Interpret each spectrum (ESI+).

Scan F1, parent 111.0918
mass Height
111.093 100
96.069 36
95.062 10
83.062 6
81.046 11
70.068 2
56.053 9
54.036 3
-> The ion is C6H11N2+. Class: Azoles. (p = 1.00). Retention time: 3.7 min.
Annotated peaks: 81.046: C4H5N2+ (loss of C2H6); 111.093: precursor

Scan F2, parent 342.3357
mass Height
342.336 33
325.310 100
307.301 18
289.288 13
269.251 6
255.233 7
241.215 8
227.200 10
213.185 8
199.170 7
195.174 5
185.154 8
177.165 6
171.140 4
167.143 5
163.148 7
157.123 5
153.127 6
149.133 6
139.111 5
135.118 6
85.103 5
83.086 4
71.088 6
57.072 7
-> The ion is C21H44NO2+. (p = 0.99). Retention time: 4.1 min.
Annotated peaks: 83.086: C6H11+; 135.118: C10H15+; 149.133: C11H17+; 153.127: C10H17O+; 157.123: C9H17O2+; 163.148: C12H19+; 167.143: C11H19O+; 177.165: C13H21+; 185.154: C11H21O2+; 199.170: C12H23O2+; 213.185: C13H25O2+; 227.200: C14H27O2+; 255.233: C16H31O2+ (loss of C5H13N); 307.301: C21H39O+ (loss of H2O + NH3); 325.310: C21H41O2+ (loss of NH3); 342.336: precursor
Candidates for C21H40O2 [M+NH4]+, with the chance of each: 10-[(1R,2S)-2-octylcyclopropyl]decanoic acid, CCCCCCCCC1CC1CCCCCCCCCC(=O)O (10%); other (90%)

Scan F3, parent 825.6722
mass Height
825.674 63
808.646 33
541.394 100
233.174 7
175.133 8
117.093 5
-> Unassigned. Retention time: 4.3 min.

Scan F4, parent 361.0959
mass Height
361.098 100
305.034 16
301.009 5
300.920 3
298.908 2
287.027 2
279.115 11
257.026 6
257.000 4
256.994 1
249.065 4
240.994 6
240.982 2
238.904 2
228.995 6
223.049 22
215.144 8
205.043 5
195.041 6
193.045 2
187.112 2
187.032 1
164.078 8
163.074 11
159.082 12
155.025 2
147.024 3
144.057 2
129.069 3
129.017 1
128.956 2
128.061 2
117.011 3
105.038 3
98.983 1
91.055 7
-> No annotation. Retention time: 4.7 min.

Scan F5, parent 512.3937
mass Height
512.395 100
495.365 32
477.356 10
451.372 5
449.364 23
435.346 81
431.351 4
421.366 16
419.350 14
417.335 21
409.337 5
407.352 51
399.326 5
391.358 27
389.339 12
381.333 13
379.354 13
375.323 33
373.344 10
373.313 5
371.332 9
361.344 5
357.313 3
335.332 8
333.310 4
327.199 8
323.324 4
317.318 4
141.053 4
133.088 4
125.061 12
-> Ion C29H54NO6+, likely [M+NH4]+ of C29H50O6; structure open. (p = 0.94). Retention time: 5.0 min.
Annotated peaks: 125.061: C7H9O2+; 335.332: C23H43O+; 371.332: C26H43O+; 391.358: C26H47O2+; 399.326: C27H43O2+; 407.352: C26H47O3+; 417.335: C27H45O3+ (loss of C2H9NO3); 421.366: C27H49O3+ (loss of C2H5NO3); 431.351: C28H47O3+ (loss of CH7NO3); 435.346: C27H47O4+ (loss of C2H7NO2); 449.364: C28H49O4+ (loss of CH5NO2); 477.356: C29H49O5+ (loss of H2O + NH3); 512.395: precursor

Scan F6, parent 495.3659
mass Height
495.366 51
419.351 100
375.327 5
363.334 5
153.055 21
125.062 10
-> The ion is C29H51O6+. Another ion of the same compound would help confirm this. (p = 0.92). Retention time: 5.1 min.
Annotated peaks: 153.055: C8H9O3+; 375.327: C25H43O2+; 419.351: C27H47O3+ (loss of C2H4O3); 495.366: precursor

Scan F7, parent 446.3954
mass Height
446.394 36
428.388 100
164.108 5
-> Ion formula probably C29H52NO2+. (p = 0.73). Retention time: 5.2 min.
Annotated peaks: 164.108: C10H14NO+; 428.388: C29H50NO+ (loss of H2O)
Candidates for C29H51NO2 [M+H]+, with the chance of each: Cc1c(C)c2c(c(C)c1NO)CCC(C)(CCCC(C)CCCC(C)CCCC(C)C)O2 (10%); Cc1c(N)c(C)c2c(c1CO)OC(C)(CCCC(C)CCCC(C)CCCC(C)C)CC2 (in silico) (4%); other (86%)

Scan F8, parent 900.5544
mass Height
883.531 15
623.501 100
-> PI 38:6, C47H79O13P, [M+NH4]+; phosphatidylinositol by its class-specific fragments. Retention time: 5.2 min.
Annotated peaks: 883.531: C47H80O13P+ (loss of NH3)

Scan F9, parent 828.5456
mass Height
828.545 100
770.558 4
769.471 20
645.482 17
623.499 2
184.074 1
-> No confident match or formula. Retention time: 6.2 min.

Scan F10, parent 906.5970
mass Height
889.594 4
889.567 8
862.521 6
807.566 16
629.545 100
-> Ion C47H89NO13P+, likely [M+NH4]+ of C47H85O13P; structure open. Class: Glycerophospholipids. (p = 0.96). Retention time: 6.2 min.

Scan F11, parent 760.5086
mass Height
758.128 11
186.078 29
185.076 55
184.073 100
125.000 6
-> Lipid PS 34:2 (C40H74NO10P, [M+H]+); chains and positions are not fixed. (p = 0.94). Retention time: 6.3 min.
Annotated peaks: 125.000: C2H6O4P+; 184.073: C5H15NO4P+

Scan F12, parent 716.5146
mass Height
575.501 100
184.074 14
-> The ion is C39H75NO8P+. Class: Glycerophospholipids. (p = 1.00). Retention time: 6.5 min.
Annotated peaks: 184.074: C5H15NO4P+; 575.501: C37H67O4+

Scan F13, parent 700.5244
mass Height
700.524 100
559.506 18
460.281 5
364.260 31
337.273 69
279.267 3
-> The ion is C39H75NO7P+. Class: Glycerophospholipids. (p = 1.00). Retention time: 6.8 min.
Annotated peaks: 279.267: C19H35O+; 337.273: C21H37O3+; 364.260: C22H36O4+•; 460.281: C23H43NO6P+; 700.524: precursor

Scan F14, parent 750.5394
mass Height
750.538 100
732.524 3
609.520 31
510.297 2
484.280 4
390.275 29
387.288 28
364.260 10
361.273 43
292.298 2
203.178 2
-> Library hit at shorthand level: PE O-38:6 | C43H76NO7P | [M+H]+. Belongs to ether phosphatidylethanolamine. Retention time: 6.8 min.
Annotated peaks: 361.273: C23H37O3+; 364.260: C18H39NO4P+; 387.288: C25H39O3+; 390.275: C20H41NO4P+; 510.297: C27H45NO6P+; 750.538: precursor

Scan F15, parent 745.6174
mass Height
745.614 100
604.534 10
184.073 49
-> [M+H]+ of SM 37:1;O2, C42H85N2O6P (rule-based lipid annotation). Retention time: 7.0 min.
Annotated peaks: 184.073: C5H15NO4P+

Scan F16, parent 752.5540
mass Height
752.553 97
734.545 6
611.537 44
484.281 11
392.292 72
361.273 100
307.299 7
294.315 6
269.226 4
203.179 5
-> C43H78NO7P, [M+H]+: PE O-38:5 or an isomer (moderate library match). (ether phosphatidylethanolamine). Retention time: 7.4 min.
Annotated peaks: 203.179: C15H23+; 269.226: C20H29+; 294.315: C20H40N+; 307.299: C21H39O+; 361.273: C23H37O3+; 392.292: C20H43NO4P+; 734.545: C43H77NO6P+ (loss of H2O); 752.553: precursor

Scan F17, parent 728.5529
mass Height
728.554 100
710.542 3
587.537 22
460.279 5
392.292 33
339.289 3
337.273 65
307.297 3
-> PE O-36:3, C41H78NO7P, [M+H]+ (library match). Sum composition; the individual chains are not resolved. Compound class: ether phosphatidylethanolamine. Retention time: 7.4 min.
Annotated peaks: 337.273: C21H37O3+; 339.289: C21H39O3+; 392.292: C20H43NO4P+; 728.554: precursor

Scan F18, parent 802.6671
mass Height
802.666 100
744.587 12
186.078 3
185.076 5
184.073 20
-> ether phosphatidylcholine; PC O-38:1; C46H92NO7P; [M+H]+. Retention time: 7.6 min.
Annotated peaks: 184.073: C5H15NO4P+; 802.666: precursor

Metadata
Source: Homo sapiens
Sample metadata: clinical group: treatment-resistant depression; method: QTOF positive mode; material: blood plasma; time: baseline before first ECT; treatment: electroconvulsive therapy
Project: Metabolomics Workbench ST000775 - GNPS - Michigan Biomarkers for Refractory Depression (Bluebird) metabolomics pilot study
Tags: Metabolomics Workbench, ST000775, MS analysis
